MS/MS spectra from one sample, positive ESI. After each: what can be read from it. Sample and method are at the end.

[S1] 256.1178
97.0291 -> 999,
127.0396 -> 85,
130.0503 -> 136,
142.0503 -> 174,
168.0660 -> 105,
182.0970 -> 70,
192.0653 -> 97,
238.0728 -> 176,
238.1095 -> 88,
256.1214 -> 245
Ion formula C12H18NO5+; adduct and structure open. Eluted at 222 s.

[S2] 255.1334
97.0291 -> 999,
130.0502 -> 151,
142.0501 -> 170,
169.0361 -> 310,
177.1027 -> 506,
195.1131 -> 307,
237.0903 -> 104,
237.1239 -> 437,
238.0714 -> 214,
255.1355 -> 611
Peaks explained: 237.1239 C12H17N2O3+, 195.1131 C10H15N2O2+, 177.1027 C10H13N2O+, 97.0291 C5H5O2+. Ion formula C12H19N2O4+; adduct and structure open. Eluted at 224 s.

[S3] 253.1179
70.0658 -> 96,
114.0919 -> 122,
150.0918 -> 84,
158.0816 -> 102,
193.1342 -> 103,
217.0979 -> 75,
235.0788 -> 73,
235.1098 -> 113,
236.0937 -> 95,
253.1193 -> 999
Peaks explained: 235.1098 C12H15N2O3+, 158.0816 C7H12NO3+, 114.0919 C6H12NO+. Ion formula C12H17N2O4+; adduct and structure open. Eluted at 224 s.

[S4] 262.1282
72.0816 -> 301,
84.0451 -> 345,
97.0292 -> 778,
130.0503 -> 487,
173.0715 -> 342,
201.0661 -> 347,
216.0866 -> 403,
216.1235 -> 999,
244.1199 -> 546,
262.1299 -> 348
Fragments: 244.1199 C11H18NO5+, 216.1235 C10H18NO4+, 97.0292 C5H5O2+. Ion formula C11H20NO6+; adduct and structure open. Likely class: Carboxylic acids and derivatives. Eluted at 227 s.

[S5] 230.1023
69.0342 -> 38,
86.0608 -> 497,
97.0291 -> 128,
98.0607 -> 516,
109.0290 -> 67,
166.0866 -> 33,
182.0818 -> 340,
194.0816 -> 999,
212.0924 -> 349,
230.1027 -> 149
Fragments: 212.0924 C10H14NO4+, 194.0816 C10H12NO3+, 182.0818 C9H12NO3+, 98.0607 C5H8NO+, 97.0291 C5H5O2+, 86.0608 C4H8NO+. Ion formula C10H16NO5+; adduct and structure open. Eluted at 228 s.

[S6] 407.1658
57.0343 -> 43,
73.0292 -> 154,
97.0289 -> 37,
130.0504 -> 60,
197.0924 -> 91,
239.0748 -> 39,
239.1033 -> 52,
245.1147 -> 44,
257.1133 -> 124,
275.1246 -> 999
Peaks explained: 275.1246 C11H19N2O6+, 257.1133 C11H17N2O5+, 239.1033 C11H15N2O4+, 197.0924 C9H13N2O3+, 130.0504 C5H8NO3+, 73.0292 C3H5O2+. Likely formula C16H26N2O10 ([M+H]+, ion C16H27N2O10+). Eluted at 228 s.

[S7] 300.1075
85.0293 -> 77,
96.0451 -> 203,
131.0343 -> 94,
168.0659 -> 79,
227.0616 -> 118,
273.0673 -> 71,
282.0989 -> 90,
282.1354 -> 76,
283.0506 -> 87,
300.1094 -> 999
Fragment formulas: 282.0989 C13H16NO6+, 168.0659 C8H10NO3+, 131.0343 C5H7O4+, 96.0451 C5H6NO+. Ion formula C13H18NO7+; adduct and structure open. Eluted at 229 s.

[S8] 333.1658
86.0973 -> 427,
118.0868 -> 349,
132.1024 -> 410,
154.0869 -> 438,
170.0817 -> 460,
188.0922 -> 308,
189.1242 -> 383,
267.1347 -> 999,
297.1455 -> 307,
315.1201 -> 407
Assigned ions: 267.1347 C13H19N2O4+, 170.0817 C8H12NO3+, 154.0869 C8H12NO2+. Tentative composition C14H25N2O7+. Eluted at 230 s.

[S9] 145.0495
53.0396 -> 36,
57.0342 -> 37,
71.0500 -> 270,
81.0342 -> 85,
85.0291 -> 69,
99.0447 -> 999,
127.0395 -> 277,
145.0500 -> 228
Fragments: 127.0395 C6H7O3+, 99.0447 C5H7O2+, 81.0342 C5H5O+, 71.0500 C4H7O+. Ion formula C6H9O4+; adduct and structure open. Eluted at 231 s.

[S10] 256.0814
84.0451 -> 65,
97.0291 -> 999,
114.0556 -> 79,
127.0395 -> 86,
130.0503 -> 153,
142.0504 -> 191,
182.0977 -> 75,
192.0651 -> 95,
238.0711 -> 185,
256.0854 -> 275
Peaks explained: 238.0711 C11H12NO5+, 142.0504 C6H8NO3+, 97.0291 C5H5O2+. Ion formula C11H14NO6+; adduct and structure open. Likely class: Carboxylic acids and derivatives. Eluted at 232 s.

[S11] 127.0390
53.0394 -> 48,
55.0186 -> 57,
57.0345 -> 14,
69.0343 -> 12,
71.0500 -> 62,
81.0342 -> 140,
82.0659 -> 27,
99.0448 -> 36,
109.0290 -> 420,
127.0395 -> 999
Ion formula C6H7O3+; adduct and structure open. May be an in-source fragment. Eluted at 233 s.

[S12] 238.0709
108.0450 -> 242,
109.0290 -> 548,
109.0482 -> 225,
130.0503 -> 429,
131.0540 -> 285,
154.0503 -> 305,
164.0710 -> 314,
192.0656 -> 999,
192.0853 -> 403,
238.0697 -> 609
Fragments: 192.0656 C10H10NO3+, 130.0503 C5H8NO3+, 109.0290 C6H5O2+. Ion formula C11H12NO5+; adduct and structure open. Likely class: Carboxylic acids and derivatives. Eluted at 234 s.

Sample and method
Source given for the study: cereal vinegar sediment (food)
Acquired on: Q Exactive HF-X
Study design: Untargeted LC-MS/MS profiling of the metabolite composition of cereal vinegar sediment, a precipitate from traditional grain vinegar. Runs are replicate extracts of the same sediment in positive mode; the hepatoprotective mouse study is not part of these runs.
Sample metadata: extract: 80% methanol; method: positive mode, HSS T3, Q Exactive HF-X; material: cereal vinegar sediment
Project: LC-MS raw data for cereal vinegar sediments
Tags: cereal vinegar sediment, LC-MS
